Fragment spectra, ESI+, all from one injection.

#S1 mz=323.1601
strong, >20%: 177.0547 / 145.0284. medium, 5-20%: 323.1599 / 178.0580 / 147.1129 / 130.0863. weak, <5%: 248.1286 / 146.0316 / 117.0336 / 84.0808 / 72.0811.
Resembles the [M+H]+ spectrum of Feruloylputrescine (COc1cc(C=CC(=O)NCCCCN)ccc1O, m/z 265.1547); the precursor differs by +C2H2O2. Ion C16H23N2O5+, neutral C16H22N2O5. Treat the relationship as a lead only. Retention time: 2.1 min.

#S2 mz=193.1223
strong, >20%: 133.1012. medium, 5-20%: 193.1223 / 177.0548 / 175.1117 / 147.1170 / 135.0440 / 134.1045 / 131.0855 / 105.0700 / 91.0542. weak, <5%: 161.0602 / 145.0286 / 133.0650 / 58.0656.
The ion is C12H17O2+. Confidence 1.00. Retention time: 2.2 min.

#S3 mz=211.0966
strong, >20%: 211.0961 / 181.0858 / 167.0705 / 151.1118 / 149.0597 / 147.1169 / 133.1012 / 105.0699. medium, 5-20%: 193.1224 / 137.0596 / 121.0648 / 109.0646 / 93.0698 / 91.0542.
The ion is C11H15O4+. Confidence 0.99. Retention time: 2.2 min.

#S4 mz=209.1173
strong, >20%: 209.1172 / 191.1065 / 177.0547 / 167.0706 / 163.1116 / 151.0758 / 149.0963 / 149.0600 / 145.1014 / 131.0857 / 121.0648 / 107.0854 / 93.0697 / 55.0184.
The ion is C12H17O3+. Confidence 1.00. Retention time: 2.2 min.

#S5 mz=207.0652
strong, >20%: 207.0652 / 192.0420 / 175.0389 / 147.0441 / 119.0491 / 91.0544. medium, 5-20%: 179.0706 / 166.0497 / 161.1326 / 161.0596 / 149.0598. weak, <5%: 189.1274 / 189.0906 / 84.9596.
[M+H-H2O]+, C11H12O5, COc1cc(C=CC(=O)O)cc(OC)c1O, Sinapic acid [level 2]. Retention time: 2.2 min.

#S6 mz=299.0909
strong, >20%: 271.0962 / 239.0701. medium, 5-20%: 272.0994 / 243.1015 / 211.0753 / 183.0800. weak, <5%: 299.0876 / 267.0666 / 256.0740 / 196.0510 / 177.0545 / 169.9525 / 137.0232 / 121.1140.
The ion is C17H15O5+. Confidence 1.00. Retention time: 2.2 min.

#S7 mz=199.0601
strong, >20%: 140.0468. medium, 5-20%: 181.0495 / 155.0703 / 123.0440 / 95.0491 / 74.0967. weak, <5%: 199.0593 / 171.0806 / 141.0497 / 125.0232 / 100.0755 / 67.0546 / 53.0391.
Syringic acid, C9H10O5, [M+H]+, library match (level 2). SMILES COc1cc(C(=O)O)cc(OC)c1O. Retention time: 2.2 min.

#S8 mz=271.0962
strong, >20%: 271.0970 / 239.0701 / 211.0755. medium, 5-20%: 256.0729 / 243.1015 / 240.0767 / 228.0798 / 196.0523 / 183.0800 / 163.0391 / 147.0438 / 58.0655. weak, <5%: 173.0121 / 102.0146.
The ion is C16H15O4+. Confidence 1.00. May be an in-source fragment of S6. Retention time: 2.2 min.

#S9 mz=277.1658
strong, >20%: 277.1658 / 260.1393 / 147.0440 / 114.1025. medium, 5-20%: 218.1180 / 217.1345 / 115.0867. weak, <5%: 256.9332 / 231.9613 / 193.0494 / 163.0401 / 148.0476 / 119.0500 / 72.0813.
Tentative: Coumaroyl agmatine (C14H20N4O2, [M+H]+), NC(N)=NCCCCNC(=O)C=Cc1ccc(O)cc1, or a close isomer. Retention time: 2.3 min.

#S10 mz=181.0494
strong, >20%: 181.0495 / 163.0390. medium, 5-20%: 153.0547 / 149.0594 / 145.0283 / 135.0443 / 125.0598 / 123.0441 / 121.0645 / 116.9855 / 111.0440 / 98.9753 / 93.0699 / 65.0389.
The ion is C9H9O4+. Confidence 1.00. Retention time: 2.3 min.

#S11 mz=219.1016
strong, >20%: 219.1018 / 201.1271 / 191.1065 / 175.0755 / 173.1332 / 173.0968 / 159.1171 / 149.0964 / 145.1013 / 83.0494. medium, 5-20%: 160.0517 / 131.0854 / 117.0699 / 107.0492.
The ion is C13H15O3+. Confidence 0.99. Retention time: 2.3 min.

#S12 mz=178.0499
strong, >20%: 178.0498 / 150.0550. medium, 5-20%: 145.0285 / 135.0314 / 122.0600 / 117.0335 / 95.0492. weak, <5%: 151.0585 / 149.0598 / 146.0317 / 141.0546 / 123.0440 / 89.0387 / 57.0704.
The ion is C9H8NO3+. Confidence 1.00. Retention time: 2.3 min.

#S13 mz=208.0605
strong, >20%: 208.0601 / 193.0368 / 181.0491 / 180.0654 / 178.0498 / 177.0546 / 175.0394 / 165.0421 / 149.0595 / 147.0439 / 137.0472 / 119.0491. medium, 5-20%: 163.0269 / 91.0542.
Likely formula C10H9NO4 ([M+H]+, ion C10H10NO4+). Confidence 0.73. Retention time: 2.4 min.
Possible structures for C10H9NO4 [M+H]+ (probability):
4,6-dimethoxy-1H-indole-2,3-dione, COc1cc2c(c(OC)c1)C(=O)C(=O)N2 0.08
4,5-dimethoxy-1H-indole-2,3-dione, COc1ccc2c(c1OC)C(=O)C(=O)N2 0.05
other 0.87

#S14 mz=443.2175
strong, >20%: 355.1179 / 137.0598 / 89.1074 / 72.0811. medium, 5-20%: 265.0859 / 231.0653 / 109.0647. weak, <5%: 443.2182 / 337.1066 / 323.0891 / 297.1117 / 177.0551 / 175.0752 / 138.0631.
The ion is C24H31N2O6+. Confidence 0.95. Retention time: 2.4 min.

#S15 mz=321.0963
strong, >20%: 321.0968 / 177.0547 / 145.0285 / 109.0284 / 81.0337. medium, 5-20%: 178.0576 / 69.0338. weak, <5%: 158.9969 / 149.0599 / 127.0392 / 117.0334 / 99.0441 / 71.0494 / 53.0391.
The ion is C16H17O7+. Confidence 0.94. Retention time: 2.4 min.

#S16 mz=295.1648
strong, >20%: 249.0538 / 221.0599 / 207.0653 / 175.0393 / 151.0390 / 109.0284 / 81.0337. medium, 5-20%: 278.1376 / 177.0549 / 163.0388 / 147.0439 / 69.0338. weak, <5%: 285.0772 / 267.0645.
Likely formula C15H22N2O4 ([M+H]+, ion C15H23N2O4+). Confidence 0.78. Retention time: 2.4 min.
Possible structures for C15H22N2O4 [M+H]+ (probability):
Sinapoylputrescine, COc1cc(C=CC(=O)NCCCCN)cc(OC)c1O 0.15
other 0.85

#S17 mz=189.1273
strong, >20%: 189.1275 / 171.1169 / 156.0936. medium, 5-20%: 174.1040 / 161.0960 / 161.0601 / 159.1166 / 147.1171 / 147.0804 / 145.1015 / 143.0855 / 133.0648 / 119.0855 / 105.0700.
The ion is C13H17O+. Confidence 1.00. Retention time: 2.4 min.

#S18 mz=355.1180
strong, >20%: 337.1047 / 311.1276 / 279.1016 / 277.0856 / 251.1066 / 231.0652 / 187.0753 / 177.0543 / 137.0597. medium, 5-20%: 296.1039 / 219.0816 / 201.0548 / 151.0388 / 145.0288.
The ion is C20H19O6+. Confidence 1.00. Retention time: 2.4 min.

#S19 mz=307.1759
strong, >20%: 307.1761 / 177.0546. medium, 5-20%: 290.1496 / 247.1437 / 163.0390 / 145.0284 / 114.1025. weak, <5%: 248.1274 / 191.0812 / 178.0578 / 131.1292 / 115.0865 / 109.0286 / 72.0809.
C15H22N4O3, [M+H]+: Feruloyl agmatine or an isomer (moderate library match). COc1cc(C=CC(=O)NCCCCN=C(N)N)ccc1O. Retention time: 2.5 min.

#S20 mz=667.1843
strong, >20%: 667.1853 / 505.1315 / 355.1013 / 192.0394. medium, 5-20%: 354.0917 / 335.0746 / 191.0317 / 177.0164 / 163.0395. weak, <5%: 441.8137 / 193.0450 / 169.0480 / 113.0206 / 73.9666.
Likely formula C28H36O17 ([M+Na]+, ion C28H36NaO17+). Confidence 0.98. Retention time: 2.5 min.

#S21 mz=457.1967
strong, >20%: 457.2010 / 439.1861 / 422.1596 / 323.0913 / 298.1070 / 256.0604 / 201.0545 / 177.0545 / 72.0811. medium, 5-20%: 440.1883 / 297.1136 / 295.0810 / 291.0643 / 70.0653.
Likely formula C24H28N2O7 ([M+H]+, ion C24H29N2O7+). Confidence 0.93. Retention time: 2.5 min.
Possible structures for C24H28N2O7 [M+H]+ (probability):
COc1cc(C2c3cc(O)c(OC)cc3C=C(C(=O)O)C2C(=O)NCCCCN)ccc1O (in silico) 0.15
other 0.85

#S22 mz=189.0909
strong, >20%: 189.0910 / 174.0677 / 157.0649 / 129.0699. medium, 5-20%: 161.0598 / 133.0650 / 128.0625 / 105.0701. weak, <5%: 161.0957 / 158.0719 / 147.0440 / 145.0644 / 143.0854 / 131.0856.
The ion is C12H13O2+. Confidence 1.00. Retention time: 2.5 min.

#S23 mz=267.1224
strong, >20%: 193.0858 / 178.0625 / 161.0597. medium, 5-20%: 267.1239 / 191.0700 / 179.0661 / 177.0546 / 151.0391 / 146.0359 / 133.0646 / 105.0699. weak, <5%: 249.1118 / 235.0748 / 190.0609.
The ion is C14H19O5+. Confidence 0.99. Retention time: 2.5 min.

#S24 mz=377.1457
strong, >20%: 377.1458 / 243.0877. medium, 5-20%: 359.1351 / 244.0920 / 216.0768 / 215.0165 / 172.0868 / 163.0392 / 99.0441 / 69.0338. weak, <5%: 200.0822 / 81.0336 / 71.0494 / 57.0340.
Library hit: Riboflavin; C17H20N4O6; [M+H]+; Cc1cc2nc3c(=O)[nH]c(=O)nc-3n(CC(O)C(O)C(O)CO)c2cc1C. A positional isomer or stereoisomer could give the same spectrum. Retention time: 2.5 min.

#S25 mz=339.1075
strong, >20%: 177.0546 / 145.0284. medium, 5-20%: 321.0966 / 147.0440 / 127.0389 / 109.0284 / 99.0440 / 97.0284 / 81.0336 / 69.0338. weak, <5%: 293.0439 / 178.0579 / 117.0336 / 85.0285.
The ion is C16H19O8+. Confidence 1.00. Retention time: 2.5 min.

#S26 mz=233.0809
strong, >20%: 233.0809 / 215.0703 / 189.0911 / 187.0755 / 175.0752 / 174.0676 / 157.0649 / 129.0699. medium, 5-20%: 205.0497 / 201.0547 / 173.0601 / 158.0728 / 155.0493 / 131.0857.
The ion is C13H13O4+. Confidence 1.00. Retention time: 2.6 min.

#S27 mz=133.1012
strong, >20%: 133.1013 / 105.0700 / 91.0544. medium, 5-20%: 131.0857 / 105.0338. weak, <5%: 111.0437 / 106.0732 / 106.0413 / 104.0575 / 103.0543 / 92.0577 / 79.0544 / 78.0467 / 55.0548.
The ion is C10H13+. Possibly formed in the source. Confidence 1.00. Retention time: 2.6 min.

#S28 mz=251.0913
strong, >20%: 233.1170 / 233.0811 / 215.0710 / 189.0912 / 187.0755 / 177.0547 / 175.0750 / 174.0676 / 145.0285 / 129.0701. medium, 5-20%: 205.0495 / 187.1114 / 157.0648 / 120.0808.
Formula only (level 4): ion C13H15O5+; adduct uncertain. Retention time: 2.6 min.

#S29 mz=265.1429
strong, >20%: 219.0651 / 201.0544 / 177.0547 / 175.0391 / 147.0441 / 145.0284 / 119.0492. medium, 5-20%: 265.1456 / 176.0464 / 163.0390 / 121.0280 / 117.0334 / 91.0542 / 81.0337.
Likely formula C15H20O4 ([M+H]+, ion C15H21O4+). Class: Cinnamic acids and derivatives. Confidence 0.91. Retention time: 2.6 min.
Possible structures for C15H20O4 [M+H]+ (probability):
methyl (E)-3-(4-butoxy-3-methoxyphenyl)prop-2-enoate, CCCCOc1ccc(C=CC(=O)OC)cc1OC 0.14
CCC(C)COC(=O)C=Cc1ccc(O)c(OC)c1 0.08
ethyl (E)-3-(3-methoxy-4-propoxyphenyl)prop-2-enoate, CCCOc1ccc(C=CC(=O)OCC)cc1OC 0.06
COc1cc(C=CC(=O)OCCC(C)C)ccc1O 0.05
pentyl 3-(4-hydroxy-3-methoxyphenyl)prop-2-enoate, CCCCCOC(=O)C=Cc1ccc(O)c(OC)c1 0.04
other 0.63

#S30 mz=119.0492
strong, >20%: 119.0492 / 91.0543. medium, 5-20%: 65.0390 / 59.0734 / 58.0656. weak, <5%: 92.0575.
The ion is C8H7O+. Possibly formed in the source. Confidence 1.00. Retention time: 2.6 min.

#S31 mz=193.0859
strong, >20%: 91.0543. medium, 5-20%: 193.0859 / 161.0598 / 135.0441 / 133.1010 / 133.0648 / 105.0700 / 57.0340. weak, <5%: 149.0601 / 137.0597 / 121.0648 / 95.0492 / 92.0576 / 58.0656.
The ion is C11H13O3+. Confidence 1.00. Retention time: 2.6 min.

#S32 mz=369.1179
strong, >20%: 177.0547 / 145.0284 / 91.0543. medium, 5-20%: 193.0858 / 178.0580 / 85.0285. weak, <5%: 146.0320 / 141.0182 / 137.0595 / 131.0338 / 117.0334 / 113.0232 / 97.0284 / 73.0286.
Likely formula C17H20O9 ([M+H]+, ion C17H21O9+). Confidence 0.99. Retention time: 2.6 min.
Possible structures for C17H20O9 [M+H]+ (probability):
3-O-Feruloylquinic acid, COc1cc(C=CC(=O)OC2CC(O)(C(=O)O)CC(O)C2O)ccc1O 0.05
4-Feruloylquinic acid, COc1cc(C=CC(=O)OC2C(O)CC(O)(C(=O)O)CC2O)ccc1O 0.05
other 0.90

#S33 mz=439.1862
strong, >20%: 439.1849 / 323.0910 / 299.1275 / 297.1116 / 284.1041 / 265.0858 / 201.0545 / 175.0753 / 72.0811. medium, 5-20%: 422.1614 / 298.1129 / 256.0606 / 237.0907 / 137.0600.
Tentative composition C24H27N2O6+. Confidence 0.67. Retention time: 2.7 min.

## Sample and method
Source given for the study: C57BL/6N
Mass spectrometer: Q Exactive
Method: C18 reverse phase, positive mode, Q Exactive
Extract: methanol-water (1:1)
Time: pre sleep deprivation
Latitude and longitude as deposited: 42.06 N, 87.67 W
Material: rodent bedding
Data set: ONR Primary - Stool
Tags: sleep, GNPS, ONR, Stool, Metabolomics
